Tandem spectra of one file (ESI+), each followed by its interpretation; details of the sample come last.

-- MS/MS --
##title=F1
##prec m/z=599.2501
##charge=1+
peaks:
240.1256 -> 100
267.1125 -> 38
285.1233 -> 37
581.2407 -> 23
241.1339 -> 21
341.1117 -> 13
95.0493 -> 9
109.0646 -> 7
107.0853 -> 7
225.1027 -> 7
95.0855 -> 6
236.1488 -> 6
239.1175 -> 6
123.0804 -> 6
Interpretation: Likely formula C33H34N4O7 ([M+H]+, ion C33H35N4O7+). Estimated probability 0.94. Eluted at 444 s.
Possible structures for C33H34N4O7 [M+H]+ (probability): 5% C=CC1=C(C)C(=Cc2[nH]c(C(=O)c3[nH]c(C=C4NC(=O)C(C)=C4CCC(=O)O)c(CCC(=O)O)c3C)c(C)c2C=C)NC1=O; 5% C=CC1=C(C)C(=O)NC1=Cc1[nH]c(C(=O)c2[nH]c(C=C3NC(=O)C(C)=C3CCC(=O)O)c(CCC(=O)O)c2C)c(C=C)c1C; 3% C=CC1=C(C)C(=Cc2[nH]c(C(=O)c3[nH]c(C=C4NC(=O)C(C)=C4C=C)c(C)c3CCC(=O)O)c(CCC(=O)O)c2C)NC1=O; 87% not listed
Peak assignments: 95.0493 = C6H7O+; 95.0855 = C7H11+; 107.0853 = C8H11+; 109.0646 = C7H9O+; 225.1027 = C14H13N2O+; 236.1488 = C10H22NO5+; 239.1175 = C15H15N2O+; 240.1256 = C15H16N2O+•; 241.1339 = C15H17N2O+; 267.1125 = C16H15N2O2+; 285.1233 = C16H17N2O3+; 581.2407 = C33H33N4O6+ (loss of H2O)

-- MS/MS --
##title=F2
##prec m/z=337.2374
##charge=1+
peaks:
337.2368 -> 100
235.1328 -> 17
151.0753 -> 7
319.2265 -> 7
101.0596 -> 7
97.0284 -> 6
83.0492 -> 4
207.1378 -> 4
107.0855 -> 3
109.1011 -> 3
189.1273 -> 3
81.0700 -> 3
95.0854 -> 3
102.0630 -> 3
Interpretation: Composition C20H33O4+; not identified further. Estimated probability 0.99. Eluted at 444 s.
Peak assignments: 81.0700 = C6H9+; 83.0492 = C5H7O+; 95.0854 = C7H11+; 97.0284 = C5H5O2+; 101.0596 = C5H9O2+; 107.0855 = C8H11+; 109.1011 = C8H13+; 151.0753 = C9H11O2+ (loss of C11H22O2); 189.1273 = C13H17O+ (loss of C7H16O3); 207.1378 = C13H19O2+ (loss of C7H14O2); 235.1328 = C14H19O3+ (loss of C6H14O); 319.2265 = C20H31O3+ (loss of H2O); 337.2368 = precursor

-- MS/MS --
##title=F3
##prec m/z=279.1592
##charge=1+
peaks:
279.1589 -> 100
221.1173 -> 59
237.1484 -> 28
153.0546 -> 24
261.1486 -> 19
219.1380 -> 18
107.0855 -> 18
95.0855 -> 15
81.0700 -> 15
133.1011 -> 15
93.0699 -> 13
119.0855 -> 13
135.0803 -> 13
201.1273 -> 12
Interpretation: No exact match. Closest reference: artemisinin, CC1CCC2C(C)C(=O)OC3OC4(C)CCC1C32OO4 ([M+H-H2O]+ 265.1434), shifted by +14.0157 (+CH2). (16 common, 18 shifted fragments) That gives C16H23O4+. The scaffold is a hypothesis. Eluted at 445 s.
Peak assignments: 81.0700 = C6H9+ (loss of C10H14O4); 93.0699 = C7H9+ (loss of C9H14O4); 95.0855 = C7H11+ (loss of C9H12O4); 107.0855 = C8H11+ (loss of C8H12O4); 119.0855 = C9H11+ (loss of C7H12O4); 201.1273 = C14H17O+ (loss of C2H6O3); 219.1380 = C14H19O2+ (loss of C2H4O2); 221.1173 = C13H17O3+ (loss of C3H6O); 237.1484 = C14H21O3+ (loss of C2H2O); 261.1486 = C16H21O3+ (loss of H2O); 279.1589 = precursor

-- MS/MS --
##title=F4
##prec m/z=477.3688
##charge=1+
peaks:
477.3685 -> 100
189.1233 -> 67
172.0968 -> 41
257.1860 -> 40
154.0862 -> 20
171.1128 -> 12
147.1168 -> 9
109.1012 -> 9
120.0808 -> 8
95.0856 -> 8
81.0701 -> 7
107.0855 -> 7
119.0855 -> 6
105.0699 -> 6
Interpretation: Likely formula C28H48N2O4 ([M+H]+, ion C28H49N2O4+). Estimated probability 0.84. Eluted at 449 s.
Peak assignments: 81.0701 = C6H9+; 95.0856 = C7H11+; 105.0699 = C8H9+; 107.0855 = C8H11+; 109.1012 = C8H13+; 119.0855 = C9H11+; 120.0808 = C8H10N+; 147.1168 = C11H15+; 154.0862 = C8H12NO2+; 171.1128 = C8H15N2O2+; 172.0968 = C8H14NO3+; 189.1233 = C8H17N2O3+; 257.1860 = C13H25N2O3+; 477.3685 = precursor

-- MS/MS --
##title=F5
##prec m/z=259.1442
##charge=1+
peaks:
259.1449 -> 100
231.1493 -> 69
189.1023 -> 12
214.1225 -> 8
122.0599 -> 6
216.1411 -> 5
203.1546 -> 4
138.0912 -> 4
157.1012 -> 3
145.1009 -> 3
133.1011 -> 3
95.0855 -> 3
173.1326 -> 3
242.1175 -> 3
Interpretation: Composition C15H19N2O2+; not identified further. Estimated probability 0.99. Eluted at 449 s.
Peak assignments: 95.0855 = C7H11+ (loss of C8H8N2O2); 122.0599 = C7H8NO+ (loss of C8H11NO); 138.0912 = C8H12NO+ (loss of C7H7NO); 157.1012 = C12H13+ (loss of C3H6N2O2); 173.1326 = C13H17+ (loss of C2H2N2O2); 189.1023 = C11H13N2O+ (loss of C4H6O); 203.1546 = C13H19N2+ (loss of C2O2); 214.1225 = C14H16NO+ (loss of CH3NO); 231.1493 = C14H19N2O+ (loss of CO); 242.1175 = C15H16NO2+ (loss of NH3); 259.1449 = precursor

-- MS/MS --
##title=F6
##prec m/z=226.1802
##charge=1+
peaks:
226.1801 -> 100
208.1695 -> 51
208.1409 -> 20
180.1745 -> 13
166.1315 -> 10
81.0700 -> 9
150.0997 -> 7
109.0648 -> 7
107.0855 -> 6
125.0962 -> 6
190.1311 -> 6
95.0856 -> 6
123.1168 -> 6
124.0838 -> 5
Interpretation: Composition C13H24NO2+; not identified further. Estimated probability 0.99. Eluted at 449 s.
Peak assignments: 81.0700 = C6H9+ (loss of C7H15NO2); 95.0856 = C7H11+ (loss of C6H13NO2); 107.0855 = C8H11+ (loss of C5H13NO2); 109.0648 = C7H9O+ (loss of C6H15NO); 123.1168 = C9H15+ (loss of C4H9NO2); 125.0962 = C8H13O+ (loss of C5H11NO); 180.1745 = C12H22N+ (loss of CH2O2); 208.1695 = C13H22NO+ (loss of H2O); 226.1801 = precursor

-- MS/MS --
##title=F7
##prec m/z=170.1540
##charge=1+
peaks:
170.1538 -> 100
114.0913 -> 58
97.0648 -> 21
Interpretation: Likely formula C10H19NO ([M+H]+, ion C10H20NO+). Estimated probability 0.95. Eluted at 450 s.
Possible structures for C10H19NO [M+H]+ (probability): 28% N-(2-methylpropyl)hex-2-enamide, CCCC=CC(=O)NCC(C)C; 4% N-butan-2-ylhex-2-enamide, CCCC=CC(=O)NC(C)CC; 3% CC(C)C=CC(=O)NCC(C)C (in silico); 65% not listed
Peak assignments: 97.0648 = C6H9O+ (loss of C4H11N); 114.0913 = C6H12NO+ (loss of C4H8); 170.1538 = precursor

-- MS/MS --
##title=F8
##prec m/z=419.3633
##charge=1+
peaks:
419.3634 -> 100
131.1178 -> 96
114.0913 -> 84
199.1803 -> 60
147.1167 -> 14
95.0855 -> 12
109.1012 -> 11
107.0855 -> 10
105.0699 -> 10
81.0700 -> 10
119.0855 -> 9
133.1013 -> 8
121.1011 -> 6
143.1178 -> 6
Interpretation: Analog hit: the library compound | CC(=O)NCCCCNC(C)C1CCC2C3CCC4CC(O)CCC4(C)C3CCC12C | [M+H]+ | delta -14.0157 | -CH2. (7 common, 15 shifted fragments) Formula C26H46N2O2, [M+H]+. The link is tentative. Eluted at 451 s.
Peak assignments: 81.0700 = C6H9+; 95.0855 = C7H11+; 105.0699 = C8H9+; 107.0855 = C8H11+; 109.1012 = C8H13+; 114.0913 = C6H12NO+; 119.0855 = C9H11+; 131.1178 = C6H15N2O+; 147.1167 = C11H15+; 419.3634 = precursor

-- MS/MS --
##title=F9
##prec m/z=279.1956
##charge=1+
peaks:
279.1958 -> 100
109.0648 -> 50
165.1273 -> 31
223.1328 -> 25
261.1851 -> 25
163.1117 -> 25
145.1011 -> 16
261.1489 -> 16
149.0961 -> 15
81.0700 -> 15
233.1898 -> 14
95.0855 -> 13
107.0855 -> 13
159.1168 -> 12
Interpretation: Composition C17H27O3+; not identified further. Estimated probability 0.99. Eluted at 451 s.
Peak assignments: 81.0700 = C6H9+ (loss of C11H18O3); 95.0855 = C7H11+ (loss of C10H16O3); 107.0855 = C8H11+ (loss of C9H16O3); 109.0648 = C7H9O+ (loss of C10H18O2); 149.0961 = C10H13O+ (loss of C7H14O2); 159.1168 = C12H15+ (loss of C5H12O3); 163.1117 = C11H15O+ (loss of C6H12O2); 165.1273 = C11H17O+ (loss of C6H10O2); 223.1328 = C13H19O3+ (loss of C4H8); 233.1898 = C16H25O+ (loss of CH2O2); 261.1851 = C17H25O2+ (loss of H2O); 279.1958 = precursor

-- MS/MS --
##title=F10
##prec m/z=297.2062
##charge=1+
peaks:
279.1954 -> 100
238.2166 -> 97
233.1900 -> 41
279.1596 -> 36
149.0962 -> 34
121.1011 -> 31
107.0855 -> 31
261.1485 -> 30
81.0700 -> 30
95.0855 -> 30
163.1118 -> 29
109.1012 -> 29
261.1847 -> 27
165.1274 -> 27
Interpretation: Composition C17H29O4+; not identified further. Estimated probability 0.99. Eluted at 453 s.
Peak assignments: 81.0700 = C6H9+; 95.0855 = C7H11+; 107.0855 = C8H11+ (loss of C9H18O4); 109.1012 = C8H13+ (loss of C9H16O4); 149.0962 = C10H13O+ (loss of C7H16O3); 163.1118 = C11H15O+ (loss of C6H14O3); 165.1274 = C11H17O+ (loss of C6H12O3); 233.1900 = C16H25O+ (loss of CH2O2 + H2O); 261.1847 = C17H25O2+ (loss of 2 H2O); 279.1954 = C17H27O3+ (loss of H2O)

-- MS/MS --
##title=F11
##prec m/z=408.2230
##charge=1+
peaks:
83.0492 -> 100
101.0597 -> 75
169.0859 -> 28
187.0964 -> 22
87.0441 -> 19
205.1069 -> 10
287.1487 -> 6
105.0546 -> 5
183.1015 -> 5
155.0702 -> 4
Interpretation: Likely formula C18H30O9 ([M+NH4]+, ion C18H34NO9+). Estimated probability 0.97. Eluted at 454 s.
Peak assignments: 83.0492 = C5H7O+; 87.0441 = C4H7O2+; 101.0597 = C5H9O2+; 105.0546 = C4H9O3+; 155.0702 = C8H11O3+; 169.0859 = C9H13O3+; 183.1015 = C10H15O3+; 187.0964 = C9H15O4+; 205.1069 = C9H17O5+; 287.1487 = C14H23O6+ (loss of C4H11NO3)

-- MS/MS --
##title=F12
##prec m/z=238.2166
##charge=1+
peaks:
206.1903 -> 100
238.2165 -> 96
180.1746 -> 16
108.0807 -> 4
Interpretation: Composition C15H28NO+; not identified further. Estimated probability 1.00. Eluted at 454 s.
Peak assignments: 108.0807 = C7H10N+ (loss of C8H18O); 180.1746 = C12H22N+ (loss of C3H6O); 206.1903 = C14H24N+ (loss of CH4O); 238.2165 = precursor

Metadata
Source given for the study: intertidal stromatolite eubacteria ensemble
MS platform: Q Exactive
This injection: site: S7; method: C18 reverse phase, positive ESI, Q Exactive; material: pool water (dissolved organic matter); extract: methanol (100%); setting: stromatolite barrage pool
Dataset: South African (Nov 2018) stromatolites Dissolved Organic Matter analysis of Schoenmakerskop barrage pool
